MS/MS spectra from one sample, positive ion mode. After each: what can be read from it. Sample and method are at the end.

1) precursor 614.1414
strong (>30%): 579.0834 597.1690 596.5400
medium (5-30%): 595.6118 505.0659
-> Unassigned. Eluted at 11.6 min.

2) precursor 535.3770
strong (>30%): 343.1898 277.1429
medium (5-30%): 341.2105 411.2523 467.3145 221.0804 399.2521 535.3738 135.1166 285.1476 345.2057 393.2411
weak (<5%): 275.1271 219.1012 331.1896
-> Ion formula probably C35H51O4+. Class: Prenol lipids. Eluted at 11.7 min.
Peaks:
- 135.1166 C10H15+
- 219.1012 C13H15O3+
- 221.0804 C12H13O4+
- 275.1271 C16H19O4+
- 277.1429 C16H21O4+
- 285.1476 C18H21O3+
- 331.1896 C20H27O4+
- 341.2105 C22H29O3+ loss of C13H22O
- 343.1898 C21H27O4+ loss of C14H24
- 345.2057 C21H29O4+ loss of C14H22
- 393.2411 C26H33O3+ loss of C9H18O
- 399.2521 C25H35O4+ loss of C10H16
- 411.2523 C26H35O4+ loss of C9H16
- 467.3145 C30H43O4+ loss of C5H8
- 535.3738 C35H51O4+ precursor

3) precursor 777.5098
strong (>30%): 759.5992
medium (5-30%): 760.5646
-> Unknown. Eluted at 11.7 min.

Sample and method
Source given for the study: soil microbial community
MS platform: LTQ Orbitrap Velos Pro
Treatment: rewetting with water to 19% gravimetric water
Time: 30 min after wet-up
Material: arid grassland soil
Method: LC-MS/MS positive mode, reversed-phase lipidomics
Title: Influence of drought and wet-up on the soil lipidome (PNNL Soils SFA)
